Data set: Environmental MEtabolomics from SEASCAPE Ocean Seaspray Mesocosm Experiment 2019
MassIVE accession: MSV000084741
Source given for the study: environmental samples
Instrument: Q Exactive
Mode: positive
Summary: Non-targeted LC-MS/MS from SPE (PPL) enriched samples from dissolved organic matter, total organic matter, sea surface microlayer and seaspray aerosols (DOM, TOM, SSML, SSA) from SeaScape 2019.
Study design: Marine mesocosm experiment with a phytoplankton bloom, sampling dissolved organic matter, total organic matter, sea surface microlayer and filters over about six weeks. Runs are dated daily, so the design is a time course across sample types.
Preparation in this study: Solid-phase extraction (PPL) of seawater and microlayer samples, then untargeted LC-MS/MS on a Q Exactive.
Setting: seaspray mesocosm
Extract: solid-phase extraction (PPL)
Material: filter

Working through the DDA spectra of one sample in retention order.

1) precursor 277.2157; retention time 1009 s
95.085 : 439 [C7H11+ loss of C11H18O2]
109.101 : 270 [C8H13+ loss of C10H16O2]
121.101 : 397 [C9H13+ loss of C9H16O2]
123.117 : 610 [C9H15+ loss of C9H14O2]
201.163 : 580 [C15H21+ loss of C3H8O2]
217.195 : 883 [C16H25+ loss of C2H4O2]
219.174 : 274 [C15H23O+ loss of C3H6O]
241.195 : 402 [C18H25+ loss of 2 H2O]
259.205 : 967 [C18H27O+ loss of H2O]
277.216 : 999 [C18H29O2+ precursor]
Result: Composition C18H29O2+; not identified further.

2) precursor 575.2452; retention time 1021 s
149.023 : 193 [C8H5O3+]
217.085 : 135 [C13H13O3+]
225.073 : 171 [C9H14NaO5+]
253.107 : 336 [C13H17O5+]
255.084 : 167 [C10H16NaO6+]
321.169 : 579 [C18H25O5+]
361.161 : 381 [C18H26NaO6+]
459.162 : 999 [C22H28NaO9+ loss of C6H12O2]
489.173 : 138
575.245 : 966 [C28H40NaO11+ precursor]
Result: C28H40NaO11+; most likely C28H40O11 as [M+Na]+. No structure assigned.

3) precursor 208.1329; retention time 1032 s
57.070 : 67 [C4H9+ loss of C8H9NO2]
124.076 : 999 [C7H10NO+ loss of C5H8O]
150.026 : 124
152.070 : 857 [C8H10NO2+ loss of C4H8]
179.993 : 190
180.138 : 555 [C11H18NO+ loss of CO]
190.031 : 59
190.086 : 64
193.101 : 102
208.134 : 55 [C12H18NO2+ precursor]
Result: Composition C12H18NO2+; not identified further.

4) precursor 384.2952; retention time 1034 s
59.049 : 76 [C3H7O+]
87.044 : 125 [C4H7O2+]
89.059 : 30
101.096 : 52 [C6H13O+]
103.075 : 999 [C5H11O2+]
107.070 : 34
119.070 : 60 [C5H11O3+]
163.133 : 92 [C8H19O3+]
Result: C18H42NO7+; most likely C18H38O7 as [M+NH4]+. No structure assigned. Class: Organooxygen compounds.
Ranked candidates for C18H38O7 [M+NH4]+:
CCCCOCCOCCOCOCOCCOCCOCCCC (in silico) 21%
not listed 79%

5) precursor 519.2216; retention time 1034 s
69.070 : 231 [C5H9+]
149.023 : 745 [C8H5O3+]
167.034 : 66 [C8H7O4+]
217.085 : 658 [C13H13O3+]
221.080 : 106 [C12H13O4+]
235.096 : 141 [C13H15O4+]
249.075 : 999 [C13H13O5+]
253.106 : 90 [C13H17O5+]
267.086 : 587 [C13H15O6+]
335.148 : 353 [C18H23O6+ loss of C9H12O4]
Result: Formula only (level 4): ion C27H35O10+; adduct uncertain.

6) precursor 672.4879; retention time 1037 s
57.033 : 81 [C3H5O+]
59.049 : 958 [C3H7O+]
69.069 : 138 [C5H9+]
73.064 : 61 [C4H9O+]
97.064 : 226 [C6H9O+]
99.080 : 61 [C6H11O+]
115.075 : 999 [C6H11O2+]
117.054 : 75 [C5H9O3+]
117.091 : 428 [C6H13O2+]
149.023 : 88 [C8H5O3+]
Result: C33H70NO12+; most likely C33H66O12 as [M+NH4]+. No structure assigned. Class: Organooxygen compounds.
Ranked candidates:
CC(O)COC(C)COC(C)COC(C)COC(C)COC(C)COC(C)COC(C)COC(C)COC(C)COCC1CO1 as [M+NH4]+ (in silico) 15%
CC(O)COC(C)COC(C)COCCN(CCOCC(C)OCC(C)OCC(C)O)CCOC(C)COC(C)COC(C)CO as [M+H]+ 13%
not listed 72%

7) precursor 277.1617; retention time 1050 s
149.023 : 58
151.058 : 51 [C9H11S+ loss of C8H14O]
161.042 : 75 [C10H9S+ loss of C7H16O]
163.058 : 61 [C10H11S+ loss of C7H14O]
167.053 : 59 [C9H11OS+ loss of C8H14]
175.057 : 221 [C11H11S+ loss of C6H14O]
189.073 : 297 [C12H13S+ loss of C5H12O]
203.089 : 369 [C13H15S+ loss of C4H10O]
217.104 : 223 [C14H17S+ loss of C3H8O]
277.162 : 999 [C17H25OS+ precursor]
Result: Composition C17H25OS+; not identified further.

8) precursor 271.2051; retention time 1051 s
159.080 : 136 [C11H11O+ loss of C8H16]
159.117 : 145 [C12H15+ loss of C7H12O]
173.132 : 740 [C13H17+ loss of C6H10O]
201.127 : 338 [C14H17O+ loss of C5H10]
202.135 : 156 [C14H18O+•]
211.148 : 270 [C16H19+ loss of C3H8O]
229.195 : 117 [C17H25+ loss of C2H2O]
253.195 : 261 [C19H25+ loss of H2O]
254.112 : 175
271.205 : 999 [C19H27O+ precursor]
Result: Composition C19H27O+; not identified further.

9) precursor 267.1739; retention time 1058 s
155.085 : 522 [C12H11+ loss of C7H12O]
167.085 : 45 [C13H11+ loss of C6H12O]
181.101 : 89 [C14H13+ loss of C5H10O]
183.116 : 49 [C14H15+ loss of C5H8O]
197.132 : 446 [C15H17+ loss of C4H6O]
207.116 : 315 [C16H15+ loss of C3H8O]
225.127 : 999 [C16H17O+ loss of C3H6]
249.128 : 42
249.164 : 62 [C19H21+ loss of H2O]
267.174 : 489 [C19H23O+ precursor]
Result: Composition C19H23O+; not identified further.

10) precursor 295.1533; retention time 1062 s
95.085 : 96 [C7H11+]
109.101 : 74 [C8H13+ loss of C8H10O5]
119.085 : 89 [C9H11+ loss of C7H12O5]
133.101 : 75 [C10H13+ loss of C6H10O5]
149.023 : 143 [C8H5O3+ loss of C8H18O2]
162.052 : 121
165.018 : 999 [C8H5O4+ loss of C8H18O]
189.055 : 125
193.049 : 190 [C10H9O4+ loss of C6H14O]
255.087 : 77
Result: C16H23O5+; most likely C16H22O5 as [M+H]+. No structure assigned. Class: Benzene and substituted derivatives.

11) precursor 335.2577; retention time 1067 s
71.085 : 319 [C5H11+]
85.101 : 432 [C6H13+]
89.059 : 670
95.085 : 363 [C7H11+]
111.080 : 999 [C7H11O+]
133.086 : 265
135.080 : 632 [C9H11O+]
151.111 : 312 [C10H15O+ loss of C11H20O2]
317.248 : 339 [C21H33O2+ loss of H2O]
335.258 : 317 [C21H35O3+ precursor]
Result: C21H35O3+; most likely C21H34O3 as [M+H]+. No structure assigned.

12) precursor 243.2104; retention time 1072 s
119.085 : 30 [C9H11+ loss of C9H16]
133.101 : 21 [C10H13+ loss of C8H14]
145.101 : 70 [C11H13+ loss of C7H14]
147.117 : 24 [C11H15+ loss of C7H12]
159.117 : 112 [C12H15+ loss of C6H12]
161.132 : 22 [C12H17+ loss of C6H10]
173.132 : 93 [C13H17+ loss of C5H10]
187.148 : 240 [C14H19+ loss of C4H8]
201.164 : 74 [C15H21+ loss of C3H6]
243.210 : 999 [C18H27+ precursor]
Result: Composition C18H27+; not identified further.
Ranked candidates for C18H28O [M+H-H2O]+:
CCC=CCC=CCC=CC=CC(O)CC=CCC (in silico) 4%
CCC=CCC=CC=CC(O)CC=CCC=CCC (in silico) 3%
CCC=CCC=CCC=CCC=CC=CC(O)CC (in silico) 3%
not listed 90%

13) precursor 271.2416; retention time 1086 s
95.085 : 126 [C7H11+ loss of C13H20]
109.101 : 184 [C8H13+ loss of C12H18]
123.117 : 125 [C9H15+ loss of C11H16]
159.117 : 125 [C12H15+ loss of C8H16]
187.148 : 199 [C14H19+ loss of C6H12]
201.163 : 156 [C15H21+ loss of C5H10]
215.179 : 153 [C16H23+ loss of C4H8]
229.195 : 140 [C17H25+ loss of C3H6]
253.159 : 158
271.240 : 999 [C20H31+ precursor]
Result: Composition C20H31+; not identified further.

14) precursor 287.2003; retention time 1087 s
81.070 : 75 [C6H9+]
171.080 : 378 [C12H11O+ loss of C7H16O]
177.068 : 42
187.112 : 51 [C13H15O+ loss of C6H12O]
209.132 : 37
213.127 : 999 [C15H17O+ loss of C4H10O]
226.135 : 87
227.143 : 998 [C16H19O+ loss of C3H8O]
269.190 : 661 [C19H25O+ loss of H2O]
287.200 : 280 [C19H27O2+ precursor]
Result: Composition C19H27O2+; not identified further.

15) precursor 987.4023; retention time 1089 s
195.062 : 293 [C8H12NaO4+]
213.073 : 68 [C8H14NaO5+]
281.099 : 999 [C12H18NaO6+]
299.110 : 150 [C12H20NaO7+]
367.136 : 872 [C16H24NaO8+]
385.147 : 143 [C16H26NaO9+]
453.173 : 413 [C20H30NaO10+]
471.185 : 94 [C22H31O11+]
539.210 : 158
625.245 : 47 [C28H42NaO14+]
Result: C44H68NaO23+; most likely C44H68O23 as [M+Na]+. No structure assigned. Class: Carboxylic acids and derivatives.
Ranked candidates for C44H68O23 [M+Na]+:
CC(O)CC(=O)OC(C)CC(=O)OC(C)CC(=O)OC(C)CC(=O)OC(C)CC(=O)OC(C)CC(=O)OC(C)CC(=O)OC(C)CC(=O)OC(C)CC(=O)OC(C)CC(=O)OC(C)CC(=O)O (in silico) 22%
not listed 78%

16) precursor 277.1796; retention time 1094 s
130.159 : 30
149.023 : 19
178.098 : 24
179.106 : 366 [C11H15O2+ loss of C6H10O]
207.174 : 22 [C14H23O+ loss of C3H2O2]
221.117 : 479 [C13H17O3+ loss of C4H8]
235.169 : 153 [C15H23O2+ loss of C2H2O]
249.185 : 19 [C16H25O2+ loss of CO]
277.180 : 999 [C17H25O3+ precursor]
Result: Composition C17H25O3+; not identified further.

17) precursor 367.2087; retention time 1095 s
139.000 : 222 [C4H4NaO4+]
139.073 : 77 [C6H12NaO2+]
157.084 : 183 [C6H14NaO3+]
251.126 : 150 [C12H20NaO4+ loss of C6H12O2]
255.084 : 999 [C10H16NaO6+ loss of C8H16]
256.088 : 100
367.209 : 579 [C18H32NaO6+ precursor]
Result: C18H32NaO6+; most likely C18H32O6 as [M+Na]+. No structure assigned. Class: Fatty Acyls.

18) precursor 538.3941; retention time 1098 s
57.033 : 999 [C3H5O+]
59.049 : 198 [C3H7O+]
75.044 : 86 [C3H7O2+]
81.070 : 194 [C6H9+]
97.065 : 256 [C6H9O+]
99.080 : 364 [C6H11O+]
115.075 : 972 [C6H11O2+]
117.091 : 67 [C6H13O2+]
157.122 : 619 [C9H17O2+]
335.256 : 96
Result: C27H56NO9+; most likely C27H52O9 as [M+NH4]+. No structure assigned. Class: Organooxygen compounds.

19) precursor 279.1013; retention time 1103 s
167.086 : 433 [C13H11+ loss of C5H4O3]
168.089 : 31
179.086 : 111 [C14H11+ loss of C4H4O3]
195.081 : 622 [C14H11O+ loss of C4H4O2]
196.084 : 47
205.065 : 43 [C15H9O+ loss of C3H6O2]
223.075 : 999 [C15H11O2+ loss of C3H4O]
224.079 : 82
233.060 : 117 [C16H9O2+ loss of C2H6O]
251.070 : 107 [C16H11O3+ loss of C2H4]
Result: C18H15O3+; most likely C18H14O3 as [M+H]+. No structure assigned.
Ranked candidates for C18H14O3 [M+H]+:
2-ethoxy-3-phenylnaphthalene-1,4-dione, CCOC1=C(c2ccccc2)C(=O)c2ccccc2C1=O 34%
2-ethoxy-6-phenylnaphthalene-1,4-dione, CCOC1=CC(=O)c2cc(-c3ccccc3)ccc2C1=O 12%
2-(4-ethoxyphenyl)naphthalene-1,4-dione, CCOc1ccc(C2=CC(=O)c3ccccc3C2=O)cc1 5%
2-ethoxy-5-phenylnaphthalene-1,4-dione, CCOC1=CC(=O)c2c(cccc2-c2ccccc2)C1=O 3%
not listed 46%

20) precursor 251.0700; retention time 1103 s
153.070 : 75 [C12H9+ loss of C4H2O3]
167.086 : 999 [C13H11+ loss of C3O3]
168.089 : 58
178.078 : 117 [C14H10+•]
179.086 : 202 [C14H11+ loss of C2O3]
181.065 : 71 [C13H9O+ loss of C3H2O2]
195.081 : 900 [C14H11O+ loss of C2O2]
205.065 : 83 [C15H9O+ loss of CH2O2]
223.075 : 473 [C15H11O2+ loss of CO]
233.060 : 59 [C16H9O2+ loss of H2O]
Result: Composition C16H11O3+; not identified further.
